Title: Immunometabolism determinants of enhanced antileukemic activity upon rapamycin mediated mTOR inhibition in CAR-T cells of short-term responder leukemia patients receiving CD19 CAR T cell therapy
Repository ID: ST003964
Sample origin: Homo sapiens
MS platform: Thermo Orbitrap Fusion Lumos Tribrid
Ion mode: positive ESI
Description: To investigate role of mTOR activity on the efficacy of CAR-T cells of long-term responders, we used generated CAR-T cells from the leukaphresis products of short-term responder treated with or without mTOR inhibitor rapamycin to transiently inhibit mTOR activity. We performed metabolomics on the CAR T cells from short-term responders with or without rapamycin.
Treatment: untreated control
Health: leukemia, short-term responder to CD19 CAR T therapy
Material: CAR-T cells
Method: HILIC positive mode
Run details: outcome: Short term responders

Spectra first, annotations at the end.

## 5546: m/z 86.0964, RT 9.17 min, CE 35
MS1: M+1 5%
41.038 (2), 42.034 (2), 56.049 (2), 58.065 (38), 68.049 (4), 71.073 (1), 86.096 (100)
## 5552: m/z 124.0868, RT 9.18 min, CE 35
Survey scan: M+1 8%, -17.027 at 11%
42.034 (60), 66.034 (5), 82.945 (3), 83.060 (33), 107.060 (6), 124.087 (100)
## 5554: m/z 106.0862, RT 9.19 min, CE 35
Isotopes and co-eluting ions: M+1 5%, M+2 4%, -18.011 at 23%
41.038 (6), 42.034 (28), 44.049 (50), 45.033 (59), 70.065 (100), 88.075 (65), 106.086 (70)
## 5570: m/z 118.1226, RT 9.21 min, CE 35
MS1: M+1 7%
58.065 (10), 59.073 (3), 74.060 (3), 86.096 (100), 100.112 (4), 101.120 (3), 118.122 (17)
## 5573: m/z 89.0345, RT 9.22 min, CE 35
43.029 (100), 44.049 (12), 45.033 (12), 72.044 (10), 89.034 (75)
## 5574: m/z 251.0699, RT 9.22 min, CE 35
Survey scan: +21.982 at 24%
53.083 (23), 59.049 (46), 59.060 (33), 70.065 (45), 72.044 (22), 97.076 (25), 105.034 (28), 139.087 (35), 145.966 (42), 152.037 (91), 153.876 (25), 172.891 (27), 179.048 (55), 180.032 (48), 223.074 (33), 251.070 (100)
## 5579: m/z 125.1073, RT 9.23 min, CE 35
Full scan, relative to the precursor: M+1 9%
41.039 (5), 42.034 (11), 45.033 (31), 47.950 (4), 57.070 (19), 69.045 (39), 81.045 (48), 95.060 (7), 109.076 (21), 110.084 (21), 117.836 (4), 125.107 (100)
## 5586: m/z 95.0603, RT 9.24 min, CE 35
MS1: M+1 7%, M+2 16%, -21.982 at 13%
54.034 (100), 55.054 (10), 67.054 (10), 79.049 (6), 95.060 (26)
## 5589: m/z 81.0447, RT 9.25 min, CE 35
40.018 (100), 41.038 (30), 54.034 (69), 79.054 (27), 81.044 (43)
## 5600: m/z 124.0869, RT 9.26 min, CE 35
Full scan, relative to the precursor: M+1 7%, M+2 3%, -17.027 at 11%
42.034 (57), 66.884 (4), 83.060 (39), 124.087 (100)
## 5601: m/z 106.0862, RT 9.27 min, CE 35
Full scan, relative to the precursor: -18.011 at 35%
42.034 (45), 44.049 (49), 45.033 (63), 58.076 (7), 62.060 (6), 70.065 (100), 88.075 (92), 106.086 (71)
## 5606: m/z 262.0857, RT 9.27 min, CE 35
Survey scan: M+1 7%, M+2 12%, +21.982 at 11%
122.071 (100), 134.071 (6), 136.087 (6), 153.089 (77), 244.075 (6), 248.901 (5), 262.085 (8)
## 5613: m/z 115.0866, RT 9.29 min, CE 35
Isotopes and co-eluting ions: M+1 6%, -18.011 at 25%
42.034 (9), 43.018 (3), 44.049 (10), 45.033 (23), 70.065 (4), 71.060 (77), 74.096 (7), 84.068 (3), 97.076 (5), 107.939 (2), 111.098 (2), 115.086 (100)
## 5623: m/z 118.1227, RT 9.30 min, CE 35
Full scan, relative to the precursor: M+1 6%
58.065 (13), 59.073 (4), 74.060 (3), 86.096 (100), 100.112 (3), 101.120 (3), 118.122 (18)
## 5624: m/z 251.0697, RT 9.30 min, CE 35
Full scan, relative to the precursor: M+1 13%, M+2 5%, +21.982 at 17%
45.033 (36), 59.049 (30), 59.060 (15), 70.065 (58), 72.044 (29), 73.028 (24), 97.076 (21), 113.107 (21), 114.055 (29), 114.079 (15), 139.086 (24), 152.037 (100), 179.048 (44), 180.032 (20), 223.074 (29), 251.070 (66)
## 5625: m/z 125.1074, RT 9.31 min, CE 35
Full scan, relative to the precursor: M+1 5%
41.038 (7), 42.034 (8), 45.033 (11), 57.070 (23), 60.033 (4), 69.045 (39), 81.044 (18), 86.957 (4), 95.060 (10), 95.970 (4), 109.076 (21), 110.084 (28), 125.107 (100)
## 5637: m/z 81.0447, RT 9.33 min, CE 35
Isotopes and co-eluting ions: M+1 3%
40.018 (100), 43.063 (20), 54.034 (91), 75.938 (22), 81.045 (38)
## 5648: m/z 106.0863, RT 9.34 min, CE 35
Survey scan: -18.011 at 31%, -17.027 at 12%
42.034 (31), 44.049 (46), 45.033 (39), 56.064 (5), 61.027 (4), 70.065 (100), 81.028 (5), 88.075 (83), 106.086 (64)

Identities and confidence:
5546 (86.0964): Composition C5H12N+; not identified further.
Peaks: 86.096 C5H12N+ precursor; 58.065 C3H8N+ (loss of C2H4); 56.049 C3H6N+ (loss of C2H6); 42.034 C2H4N+ (loss of C3H8); 41.038 C3H5+ (loss of C2H7N)
5552 (124.0868): Composition C6H10N3+; not identified further.
Peaks: 124.087 C6H10N3+ precursor; 107.060 C6H7N2+ (loss of NH3); 83.060 C4H7N2+ (loss of C2H3N); 66.034 C4H4N+ (loss of C2H6N2); 42.034 C2H4N+ (loss of C4H6N2)
5554 (106.0862): [M+H]+ of Diethanolamine (C4H11NO2); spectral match. OCCNCCO.
Peaks: 106.086 C4H12NO2+ precursor; 88.075 C4H10NO+ (loss of H2O); 70.065 C4H8N+ (loss of 2 H2O); 45.033 C2H5O+ (loss of C2H7NO); 44.049 C2H6N+ (loss of C2H6O2); 42.034 C2H4N+ (loss of C2H8O2); 41.038 C3H5+ (loss of CH7NO2)
5570 (118.1226): Composition C6H16NO+; not identified further.
Peaks: 118.122 C6H16NO+ precursor; 86.096 C5H12N+ (loss of CH4O); 58.065 C3H8N+ (loss of C3H8O)
5573 (89.0345): Likely formula C2H4N2O2 ([M+H]+, ion C2H5N2O2+). Class: Carboxylic acids and derivatives.
5574 (251.0699): Composition C8H15N2O5S+; not identified further.
Peaks: 251.070 C8H15N2O5S+ precursor; 223.074 C7H15N2O4S+ (loss of CO); 180.032 C5H10NO4S+ (loss of C3H5NO); 179.048 C5H11N2O3S+ (loss of C3H4O2); 152.037 C4H10NO3S+ (loss of C4H5NO2); 145.966 C4H2O4S+•; 139.087 C7H11N2O+; 105.034 C7H5O+; 97.076 C5H9N2+; 72.044 C3H6NO+; 70.065 C4H8N+; 59.060 C2H7N2+; 59.049 C3H7O+
5579 (125.1073): Composition C7H13N2+; not identified further. Class: Azoles.
Peaks: 125.107 C7H13N2+ precursor; 109.076 C6H9N2+ (loss of CH4); 95.060 C5H7N2+ (loss of C2H6); 81.045 C4H5N2+ (loss of C3H8); 69.045 C3H5N2+ (loss of C4H8); 57.070 C4H9+ (loss of C3H4N2); 42.034 C2H4N+ (loss of C5H9N); 41.039 C3H5+ (loss of C4H8N2)
5586 (95.0603): Composition C5H7N2+; not identified further.
Peaks: 95.060 C5H7N2+ precursor; 55.054 C4H7+ (loss of CN2); 54.034 C3H4N+ (loss of C2H3N)
5589 (81.0447): Composition C4H5N2+; not identified further.
Peaks: 81.044 C4H5N2+ precursor; 54.034 C3H4N+ (loss of HCN); 41.038 C3H5+ (loss of CN2); 40.018 C2H2N+ (loss of C2H3N)
5600 (124.0869): Composition C6H10N3+; not identified further.
Peaks: 124.087 C6H10N3+ precursor; 83.060 C4H7N2+ (loss of C2H3N); 42.034 C2H4N+ (loss of C4H6N2)
5601 (106.0862): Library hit: Diethanolamine; C4H11NO2; [M+H]+; OCCNCCO.
Peaks: 106.086 C4H12NO2+ precursor; 88.075 C4H10NO+ (loss of H2O); 70.065 C4H8N+ (loss of 2 H2O); 62.060 C2H8NO+ (loss of C2H4O); 45.033 C2H5O+ (loss of C2H7NO); 44.049 C2H6N+ (loss of C2H6O2); 42.034 C2H4N+ (loss of C2H8O2)
5606 (262.0857): Best formula C9H15N3O4S as [M+H]+; not identified further.
Peaks: 262.085 C9H16N3O4S+ precursor; 244.075 C9H14N3O3S+ (loss of H2O); 153.089 C7H11N3O+•; 136.087 C7H10N3+; 134.071 C7H8N3+; 122.071 C6H8N3+
5613 (115.0866): Composition C5H11N2O+; not identified further.
Peaks: 115.086 C5H11N2O+ precursor; 97.076 C5H9N2+ (loss of H2O); 71.060 C3H7N2+ (loss of C2H4O); 70.065 C4H8N+ (loss of CH3NO); 45.033 C2H5O+ (loss of C3H6N2); 44.049 C2H6N+ (loss of C3H5NO); 42.034 C2H4N+ (loss of C3H7NO)
Ranked candidates for C5H11N2O [M+H]+: 2-(4,5-dihydro-1H-imidazol-3-ium-3-yl)ethanol, OCC[N+]1=CNCC1: 0.50; something else: 0.50
5623 (118.1227): Composition C6H16NO+; not identified further.
Peaks: 118.122 C6H16NO+ precursor; 86.096 C5H12N+ (loss of CH4O); 58.065 C3H8N+ (loss of C3H8O)
5624 (251.0697): Composition C8H15N2O5S+; not identified further.
Peaks: 251.070 C8H15N2O5S+ precursor; 223.074 C7H15N2O4S+ (loss of CO); 180.032 C5H10NO4S+ (loss of C3H5NO); 179.048 C5H11N2O3S+ (loss of C3H4O2); 152.037 C4H10NO3S+ (loss of C4H5NO2); 139.086 C7H11N2O+; 114.055 C5H8NO2+; 113.107 C6H13N2+; 97.076 C5H9N2+; 73.028 C3H5O2+; 72.044 C3H6NO+; 70.065 C4H8N+; 59.060 C2H7N2+; 59.049 C3H7O+; 45.033 C2H5O+
5625 (125.1074): Composition C7H13N2+; not identified further. Class: Azoles.
Peaks: 125.107 C7H13N2+ precursor; 109.076 C6H9N2+ (loss of CH4); 95.060 C5H7N2+ (loss of C2H6); 81.044 C4H5N2+ (loss of C3H8); 69.045 C3H5N2+ (loss of C4H8); 57.070 C4H9+ (loss of C3H4N2); 42.034 C2H4N+ (loss of C5H9N); 41.038 C3H5+ (loss of C4H8N2)
5637 (81.0447): Composition C4H5N2+; not identified further.
Peaks: 81.045 C4H5N2+ precursor; 54.034 C3H4N+ (loss of HCN); 40.018 C2H2N+ (loss of C2H3N)
5648 (106.0863): Neutral formula C4H11NO2 ([M+H]+); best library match Diethanolamine, SMILES OCCNCCO. Compound class: Organic nitrogen compounds > Organonitrogen compounds.
Peaks: 106.086 C4H12NO2+ precursor; 88.075 C4H10NO+ (loss of H2O); 70.065 C4H8N+ (loss of 2 H2O); 45.033 C2H5O+ (loss of C2H7NO); 44.049 C2H6N+ (loss of C2H6O2); 42.034 C2H4N+ (loss of C2H8O2)
